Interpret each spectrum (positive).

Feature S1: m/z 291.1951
55.0185	24	C3H3O+
55.0550	23	C4H7+
67.0548	34	C5H7+
69.0705	30	C5H9+
71.0498	21	C4H7O+
79.0547	32	C6H7+
81.0704	40	C6H9+
83.0860	20	C6H11+
91.0547	26	C7H7+
93.0702	51	C7H9+ (loss of C11H18O3)
95.0495	35	C6H7O+ (loss of C12H20O2)
95.0859	58	C7H11+ (loss of C11H16O3)
97.0652	39	C6H9O+ (loss of C12H18O2)
105.0702	27	C8H9+ (loss of C10H18O3)
107.0494	100	C7H7O+ (loss of C11H20O2)
107.0859	34	C8H11+ (loss of C10H16O3)
109.1012	24	C8H13+ (loss of C10H14O3)
119.0856	24	C9H11+ (loss of C9H16O3)
121.0651	30	C8H9O+ (loss of C10H18O2)
121.1012	23
123.0804	21	C8H11O+ (loss of C10H16O2)
131.0855	21
133.1011	31
137.0958	21	C9H13O+ (loss of C9H14O2)
145.1014	21
149.0961	72
159.1163	20
291.1951	49	precursor
Which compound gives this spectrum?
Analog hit: FA 18:3;O2 | [M+H-H2O]+ | delta -2.0157 | -H2. That gives C18H27O3+. The scaffold is a hypothesis. Retention time: 569 s.

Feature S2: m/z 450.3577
57.0705	11	C4H9+
67.0548	3
69.0704	2
74.0970	100
75.1002	3
81.0704	5	C6H9+
85.0654	2
89.0601	14
93.0701	5	C7H9+
95.0861	5	C7H11+
97.0652	2
105.0701	2
107.0859	4	C8H11+
109.1013	4
119.0855	3
121.1013	4
131.0853	2
133.0858	4
133.1012	3
135.1168	3
143.0857	2
145.1013	2
147.1165	2
149.0960	3
157.1010	3
159.1170	2
183.1175	2
235.1470	2
Identity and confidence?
Composition C27H48NO4+; not identified further. Confidence 0.94. Retention time: 575 s.

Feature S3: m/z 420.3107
55.0549	1
57.0705	10	C4H9+
67.0547	2
69.0704	3
71.0860	2
74.0970	100
75.1003	5
79.0546	1
81.0340	2
81.0705	4	C6H9+
83.0860	2
93.0702	3
95.0859	5	C7H11+
105.0699	2
107.0855	3
109.0651	11	C7H9O+
109.1013	3
119.0854	3
121.1011	2
131.0858	2
133.1010	2
135.1169	2
137.0957	1
147.0441	4	C9H7O2+
149.0963	2
163.1120	2
173.1324	2
185.0958	2
What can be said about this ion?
Composition C25H42NO4+; not identified further. Confidence 0.99. Retention time: 515 s.

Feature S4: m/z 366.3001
55.0549	10	C4H7+
57.0706	15	C4H9+
67.0549	11	C5H7+
69.0705	27	C5H9+
74.0970	100
79.0547	10	C6H7+
81.0704	25	C6H9+
83.0861	18	C6H11+
91.0546	8	C7H7+
93.0702	16	C7H9+
95.0859	23	C7H11+
105.0700	12	C8H9+
107.0856	14	C8H11+
109.1015	18	C8H13+
117.0700	8	C9H9+
119.0856	12	C9H11+
121.1011	19
133.1010	16
135.0804	7	C9H11O+
135.1167	11	C10H15+
137.0599	19	C8H9O2+
143.0860	7	C11H11+
145.0644	18	C10H9O+
145.1010	11
147.1167	9
159.1168	11
185.0959	11	C13H13O+ (loss of C9H27NO2)
205.0852	13
What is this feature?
Composition C22H40NO3+; not identified further. Confidence 0.99. Retention time: 561 s.

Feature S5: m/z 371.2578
57.0704	6	C4H9+
69.0706	6	C5H9+
71.0497	6	C4H7O+
74.0970	35
81.0703	8	C6H9+
91.0575	7
93.0701	6	C7H9+
95.0857	8	C7H11+
107.0855	9	C8H11+
109.1012	8	C8H13+
119.0857	6	C9H11+
133.1012	100
134.1043	10
145.1014	5
147.0800	8
147.1162	5
151.1116	9	C10H15O+
153.0908	15	C9H13O2+
173.1322	13	C13H17+ (loss of C11H18O3)
175.1121	16	C12H15O+ (loss of C12H20O2)
175.1482	26	C13H19+ (loss of C11H16O3)
201.1283	7	C14H17O+ (loss of C10H18O2)
219.1219	7
229.1217	11	C15H17O2+ (loss of C9H18O)
241.1586	25	C17H21O+ (loss of C7H14O2)
242.1611	7
329.2109	48	C21H29O3+ (loss of C3H6)
330.2140	11
What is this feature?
Composition C24H35O3+; not identified further. Confidence 0.95. Retention time: 585 s.

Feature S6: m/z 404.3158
55.0549	3
57.0706	47	C4H9+
69.0706	6	C5H9+
71.0861	27	C5H11+
73.0652	4	C4H9O+
74.0970	81
75.1001	3
81.0702	4
83.0859	4
85.1017	18	C6H13+
87.0444	2
89.0602	100
93.0703	3
95.0859	3
97.1013	3
99.1170	4
105.0702	2
107.0705	2
107.0855	4
109.1016	3
119.0854	2
121.1014	2
133.0859	25
145.1013	2
149.0960	2
177.1116	3
239.1481	2
331.2260	3
Annotation?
Composition C25H42NO3+; not identified further. Confidence 0.99. Retention time: 581 s.

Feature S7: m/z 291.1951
55.0549	13	C4H7+
67.0548	22	C5H7+
69.0705	20	C5H9+
71.0496	13	C4H7O+
79.0548	22	C6H7+
81.0704	98	C6H9+
83.0861	13	C6H11+
91.0546	17	C7H7+
93.0703	32	C7H9+ (loss of C11H18O3)
95.0859	34	C7H11+ (loss of C11H16O3)
105.0701	22	C8H9+ (loss of C10H18O3)
107.0494	22	C7H7O+ (loss of C11H20O2)
107.0859	24	C8H11+ (loss of C10H16O3)
109.0651	100	C7H9O+ (loss of C11H18O2)
109.1013	21	C8H13+ (loss of C10H14O3)
119.0858	21	C9H11+ (loss of C9H16O3)
121.1013	17
123.0806	13	C8H11O+ (loss of C10H16O2)
131.0857	13
133.1009	17
135.0804	15	C9H11O+ (loss of C9H16O2)
137.0964	13	C9H13O+ (loss of C9H14O2)
145.1012	16
149.0959	19
159.1161	15
161.0954	14	C11H13O+ (loss of C7H14O2)
245.1520	12
291.1938	17	precursor
Annotation?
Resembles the [M+H-H2O]+ spectrum of FA 18:3;O2 (m/z 293.2111); the precursor differs by -H2. Ion formula C18H27O3+. The scaffold is a hypothesis. Retention time: 532 s.

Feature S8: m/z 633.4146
57.0704	5	C4H9+
74.0970	36
81.0703	6	C6H9+
93.0700	5	C7H9+
95.0859	7	C7H11+
107.0860	6	C8H11+
109.1013	8	C8H13+
119.0849	4	C9H11+
121.1013	6
123.1168	8	C9H15+
133.1010	4
137.0597	9	C8H9O2+
145.1007	4
147.0434	5	C9H7O2+
147.1162	5
149.0962	10
163.1115	5	C11H15O+
197.1331	5	C15H17+
211.1487	6	C16H19+
215.1430	16	C15H19O+
225.0732	32
253.1943	10
271.2051	22	C19H27O+
272.2071	5
299.1988	6
317.2107	100	C20H29O3+
318.2142	26
319.2192	4
Annotation?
Composition C40H57O6+; not identified further. Class: Prenol lipids. Confidence 0.98. Retention time: 538 s.

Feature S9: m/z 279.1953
55.0185	52	C3H3O+
55.0549	7	C4H7+
67.0548	11	C5H7+
69.0704	13	C5H9+
79.0548	8	C6H7+
81.0704	13	C6H9+ (loss of C11H18O3)
91.0547	7	C7H7+ (loss of C10H20O3)
93.0701	8	C7H9+ (loss of C10H18O3)
95.0493	6	C6H7O+ (loss of C11H20O2)
95.0859	12	C7H11+ (loss of C10H16O3)
97.0652	100	C6H9O+ (loss of C11H18O2)
98.0684	8
105.0702	6	C8H9+ (loss of C9H18O3)
107.0494	13	C7H7O+ (loss of C10H20O2)
107.0856	6	C8H11+ (loss of C9H16O3)
109.1014	7	C8H13+ (loss of C9H14O3)
119.0856	6	C9H11+ (loss of C8H16O3)
121.1016	5
123.0805	4	C8H11O+ (loss of C9H16O2)
131.0856	5
133.1013	5
145.1011	4
149.0962	17
151.1120	5	C10H15O+ (loss of C7H12O2)
159.1173	4
163.1118	5	C11H15O+ (loss of C6H12O2)
211.1116	5
261.1843	5
Identity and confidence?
Composition C17H27O3+; not identified further. Confidence 1.00. Retention time: 520 s.

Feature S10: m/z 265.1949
55.0550	13	C4H7+
57.0706	17	C4H9+
67.0547	15	C5H7+ (loss of C15H18)
69.0704	19	C5H9+ (loss of C15H16)
81.0704	27	C6H9+ (loss of C14H16)
93.0701	13	C7H9+ (loss of C13H16)
95.0860	60	C7H11+ (loss of C13H14)
105.0703	16	C8H9+ (loss of C12H16)
107.0857	18	C8H11+ (loss of C12H14)
109.1015	16	C8H13+ (loss of C12H12)
119.0857	16	C9H11+ (loss of C11H14)
121.1012	19
143.0858	16	C11H11+ (loss of C9H14)
157.1011	19	C12H13+ (loss of C8H12)
159.1167	15
169.1010	15	C13H13+ (loss of C7H12)
181.1006	19	C14H13+ (loss of C6H12)
183.1169	22	C14H15+ (loss of C6H10)
185.1323	16	C14H17+ (loss of C6H8)
195.1168	100	C15H15+ (loss of C5H10)
196.1203	15
203.1427	23
209.1323	19	C16H17+ (loss of C4H8)
211.1114	15
219.8890	21
225.1275	55
247.0743	14
265.1943	32	precursor
What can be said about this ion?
Composition C20H25+; not identified further. Confidence 1.00. Retention time: 507 s.
Candidates for C20H28O2 [M+H-2H2O]+, with the chance of each: C=C(C)c1ccc2c(c1)C(O)CC1C(C)(CO)CCCC21C, p=13%; none of these, p=87%

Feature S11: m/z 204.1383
81.0701	3	C6H9+ (loss of C7H9NO)
93.0701	3	C7H9+ (loss of C6H9NO)
95.0859	2	C7H11+ (loss of C6H7NO)
105.0700	3	C8H9+ (loss of C5H9NO)
107.0857	3	C8H11+ (loss of C5H7NO)
113.9639	15
116.0530	2
117.0701	13	C9H9+ (loss of C4H9NO)
119.0858	4	C9H11+ (loss of C4H7NO)
121.1012	3
123.0804	3	C8H11O+ (loss of C5H7N)
131.0852	2
131.9744	7
133.1010	3
135.1166	2	C10H15+ (loss of C3H3NO)
145.0648	21	C10H9O+ (loss of C3H9N)
145.1010	3
146.0687	2
147.0434	2
147.1169	4
149.0961	2
154.9902	2
159.1170	4
161.1324	3	C12H17+ (loss of HNCO)
173.0590	4
177.0908	4
189.1147	5	C12H15NO+•
204.1382	100	precursor
Identity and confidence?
Composition C13H18NO+; not identified further. Confidence 0.96. Retention time: 536 s.

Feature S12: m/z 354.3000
57.0705	11	C4H9+
67.0546	3
73.0473	3
74.0970	100
75.1002	4
81.0700	2
91.0572	4
95.0858	4
97.1014	3
105.0699	2
109.1013	9	C8H13+
119.0491	3
119.0853	3
121.0284	15	C7H5O2+
133.0647	2
135.0800	3
137.0596	22	C8H9O2+
147.0807	8
151.0390	9
161.0962	3
173.0963	2
175.0743	6
189.0889	2
190.0957	2
199.1112	2
243.1746	2
251.1791	3
311.1990	2
Annotation?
Composition C21H40NO3+; not identified further. Confidence 1.00. Retention time: 498 s.

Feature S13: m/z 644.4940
57.0705	29	C4H9+
69.0704	5	C5H9+
71.0861	24	C5H11+
73.0654	8	C4H9O+
74.0970	39
81.0703	5	C6H9+
83.0861	4
85.1016	14	C6H13+
87.0446	7	C4H7O2+
89.0602	100	C4H9O2+
90.0634	5
93.0703	3
95.0859	5	C7H11+
107.0859	4
109.1019	3
117.0912	4	C6H13O2+
119.0857	3
121.1014	4
133.0859	39
134.0894	3
159.1158	4
173.1323	5	C13H17+
177.1119	10	C8H17O4+
217.0392	4
269.1887	6
313.1794	3
315.1939	5
331.1886	4
Which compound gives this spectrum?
Composition C32H70NO11+; not identified further. Class: Organooxygen compounds. Confidence 1.00. Retention time: 572 s.

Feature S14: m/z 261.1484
81.0706	5	C6H9+ (loss of C10H12O3)
93.0701	4	C7H9+ (loss of C9H12O3)
95.0858	4	C7H11+ (loss of C9H10O3)
105.0700	6	C8H9+ (loss of C8H12O3)
107.0493	3	C7H7O+ (loss of C9H14O2)
107.0858	5	C8H11+ (loss of C8H10O3)
109.0649	3	C7H9O+ (loss of C9H12O2)
119.0857	4	C9H11+ (loss of C7H10O3)
121.1012	3
131.0852	4
133.1010	4
145.1012	6
147.0805	3
147.1168	4
157.1012	3	C12H13+ (loss of C4H8O3)
159.0806	7	C11H11O+ (loss of C5H10O2)
159.1168	5
161.0958	3	C11H13O+ (loss of C5H8O2)
173.0962	3	C12H13O+ (loss of C4H8O2)
173.1322	4	C13H17+ (loss of C3H4O3)
187.1117	3	C13H15O+ (loss of C3H6O2)
187.1482	8	C14H19+ (loss of C2H2O3)
197.1321	9	C15H17+ (loss of CH2O2 + H2O)
200.1201	5
215.1430	38	C15H19O+ (loss of CH2O2)
216.1465	7
217.1586	3	C15H21O+ (loss of CO2)
261.1489	100	precursor
Annotation?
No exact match. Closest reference: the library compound, C=CC(C)(O)CCC=C(C)C1CC=C(C)C(=O)O1 ([M+H-H2O]+ 233.1536), shifted by +27.9949 (+CO). Ion formula C16H21O3+. The scaffold is a hypothesis. Retention time: 537 s.

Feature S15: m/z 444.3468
55.0550	7	C4H7+
57.0704	14	C4H9+
67.0548	6	C5H7+
69.0704	10	C5H9+
74.0970	100	C4H12N+
81.0703	16	C6H9+
93.0703	8	C7H9+
95.0856	14	C7H11+
105.0699	9	C8H9+
107.0491	9	C7H7O+
107.0855	14	C8H11+
109.0650	6	C7H9O+
109.1009	8	C8H13+
121.1011	12
123.1172	7	C9H15+
125.0966	7	C8H13O+
131.0853	12
133.1011	23
135.1173	9	C10H15+
137.0594	12	C8H9O2+
147.1167	7
157.1010	6	C12H13+
171.1165	6	C13H15+
173.0953	7
173.1320	9	C13H17+
185.1310	7
329.2103	9
359.0254	8
Annotation?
Composition C28H46NO3+; not identified further. Confidence 0.99. Retention time: 586 s.

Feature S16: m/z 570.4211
57.0705	44	C4H9+
59.0497	12	C3H7O+
60.0450	28
69.0703	8	C5H9+
71.0861	28	C5H11+
73.0651	7	C4H9O+
74.0969	100
75.1001	6
81.0703	11	C6H9+
83.0859	6	C6H11+
85.1015	15	C6H13+
87.0445	14	C4H7O2+
89.0602	61	C4H9O2+
93.0700	7	C7H9+
95.0861	12	C7H11+
103.0393	73	C4H7O3+
103.0750	9	C5H11O2+
107.0853	8	C8H11+
109.1010	9	C8H13+
119.0854	8	C9H11+
121.1009	9
133.0859	22
133.1009	6
145.1004	6
159.1170	6
177.1117	6	C8H17O4+
282.2786	8
300.2877	7
Which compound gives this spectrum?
Composition C28H60NO10+; not identified further. Confidence 1.00. Retention time: 578 s.

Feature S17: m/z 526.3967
55.0550	7	C4H7+
57.0706	37	C4H9+
59.0496	10	C3H7O+
60.0448	7
67.0546	7	C5H7+
69.0703	11	C5H9+
71.0861	23	C5H11+
73.0652	6	C4H9O+
74.0970	100
75.1003	7
81.0701	12	C6H9+
83.0857	9	C6H11+
85.1019	16	C6H13+
87.0444	14	C4H7O2+
89.0602	67	C4H9O2+
93.0700	11	C7H9+
95.0857	11	C7H11+
101.0602	6	C5H9O2+
103.0393	43	C4H7O3+
103.0754	7	C5H11O2+
107.0852	10	C8H11+
109.1011	11	C8H13+
119.0852	7	C9H11+
121.1007	7
133.0862	27
133.1007	10
177.1119	7	C8H17O4+
217.9900	12
What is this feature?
Composition C26H56NO9+; not identified further. Class: Carboxylic acids and derivatives. Confidence 0.96. Retention time: 580 s.

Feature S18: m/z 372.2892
57.0705	12	C4H9+
69.0704	7	C5H9+
74.0970	100	C4H12N+
81.0703	10	C6H9+
93.0701	7	C7H9+
95.0858	9	C7H11+
105.0698	5	C8H9+
107.0857	6	C8H11+
109.0647	5	C7H9O+
109.1011	8	C8H13+
119.0855	6	C9H11+
121.1011	7
123.0440	4	C7H7O2+
133.1010	6
137.0595	5	C8H9O2+
145.1008	7
147.0800	6
147.1163	5
149.0961	24
151.0386	5
159.1165	5
161.0960	7	C11H13O+
175.1115	15	C12H15O+ (loss of C12H23NO)
189.1275	5	C13H17O+ (loss of C11H21NO)
269.1874	4
271.2042	13
299.2004	60	C20H27O2+ (loss of C4H11N)
300.2032	13
Annotation?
Composition C24H38NO2+; not identified further. Confidence 0.98. Retention time: 569 s.

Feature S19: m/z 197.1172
55.0549	12	C4H7+ (loss of C7H10O3)
55.9351	7
67.0549	11	C5H7+ (loss of C6H10O3)
69.0705	16	C5H9+ (loss of C6H8O3)
74.0970	43
79.0548	7	C6H7+ (loss of C5H10O3)
81.0340	100	C5H5O+ (loss of C6H12O2)
81.0705	8	C6H9+ (loss of C5H8O3)
82.0374	6
83.0497	19	C5H7O+ (loss of C6H10O2)
83.0861	11	C6H11+ (loss of C5H6O3)
91.0546	18	C7H7+ (loss of C4H10O3)
93.0704	5	C7H9+ (loss of C4H8O3)
95.0497	8	C6H7O+ (loss of C5H10O2)
97.0652	9	C6H9O+ (loss of C5H8O2)
100.0762	13
105.0700	8	C8H9+ (loss of C3H8O3)
106.9924	7
107.0856	6	C8H11+ (loss of C3H6O3)
119.0857	6	C9H11+ (loss of C2H6O3)
125.0029	10
128.9508	21
133.1013	12
135.9452	7
143.0856	7	C11H11+ (loss of 3 H2O)
146.9613	14
161.0961	8	C11H13O+ (loss of 2 H2O)
179.1066	12	C11H15O2+ (loss of H2O)
Identity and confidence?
Ion C11H17O3+, likely [M+H]+ of C11H16O3; structure open. Confidence 0.91. Retention time: 495 s.
Candidates for C11H16O3 [M+H]+, with the chance of each: 7-(furan-2-yl)heptanoic acid, O=C(O)CCCCCCc1ccco1 (in silico), p=15%; none of these, p=85%

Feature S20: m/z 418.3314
57.0706	62	C4H9+
67.0550	13	C5H7+
69.0704	17	C5H9+
71.0861	64	C5H11+
74.0970	100
81.0702	27	C6H9+
83.0495	14	C5H7O+
83.0860	12	C6H11+
85.1016	35	C6H13+
89.0599	15
90.9770	11
93.0703	15	C7H9+
95.0856	23	C7H11+
105.0700	11	C8H9+
107.0856	17	C8H11+
109.1013	22	C8H13+
119.0861	12	C9H11+
121.1010	17
123.0802	12	C8H11O+
131.0851	12
133.1008	21
135.1166	14	C10H15+
147.1168	13
149.0236	50	C8H5O3+
149.0959	11
161.1324	11	C12H17+
217.2240	52
345.2427	12	C22H33O3+ (loss of C4H11N)
Best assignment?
Composition C26H44NO3+; not identified further. Confidence 1.00. Retention time: 588 s.

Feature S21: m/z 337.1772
67.0549	3	C5H7+
69.0704	4	C5H9+
71.0496	2	C4H7O+
74.0970	8
79.0546	3	C6H7+
81.0703	8	C6H9+
83.0860	3	C6H11+
93.0700	5	C7H9+
95.0860	7	C7H11+
105.0702	2	C8H9+
107.0493	4	C7H7O+
107.0856	5	C8H11+
109.1013	5	C8H13+
119.0857	4	C9H11+
121.1008	5
131.0484	2	C9H7O+
133.1012	4
135.1165	3	C10H15+
137.0596	7	C8H9O2+
145.1008	4
147.1160	3
161.0599	3	C10H9O2+ (loss of C10H17NaO)
173.1329	3	C13H17+ (loss of C7H9NaO3)
215.1067	3	C14H15O2+ (loss of C6H11NaO)
247.0756	3
279.0995	2	C16H16NaO3+ (loss of C4H10)
307.0959	4
337.1773	100	precursor
What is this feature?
Ion C20H26NaO3+, likely [M+Na]+ of C20H26O3; structure open. Confidence 0.93. Retention time: 525 s.

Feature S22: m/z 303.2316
58.0658	12
81.0704	19	C6H9+
91.0546	33	C7H7+
93.0703	12	C7H9+
95.0859	15	C7H11+
107.0858	18	C8H11+ (loss of C12H20O2)
109.1014	20	C8H13+ (loss of C12H18O2)
121.1012	9
123.1169	30	C9H15+ (loss of C11H16O2)
133.1011	13
135.0804	12	C9H11O+ (loss of C11H20O)
147.0803	29
147.1167	14
149.0961	11
161.1324	10	C12H17+ (loss of C8H14O2)
163.1116	39	C11H15O+ (loss of C9H16O)
173.1322	10	C13H17+ (loss of C7H14O2)
185.1324	9	C14H17+ (loss of C6H14O2)
189.1271	13	C13H17O+ (loss of C7H14O)
197.1323	10
199.1479	9	C15H19+ (loss of C5H12O2)
212.2372	12
217.1580	18
229.1586	12	C16H21O+ (loss of C4H10O)
255.2102	19	C19H27+ (loss of CH4O2)
273.2209	15	C19H29O+ (loss of CH2O)
285.2208	18
303.2313	100	precursor
What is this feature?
Composition C20H31O2+; not identified further. Confidence 1.00. Retention time: 543 s.

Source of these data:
Source given for the study: environmental samples
Mass spectrometer: Q Exactive HF
Preparation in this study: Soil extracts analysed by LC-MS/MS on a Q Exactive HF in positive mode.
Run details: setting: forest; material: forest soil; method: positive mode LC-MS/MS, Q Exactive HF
Data set: Tuebingen Forest Soil Meta-Metabolome
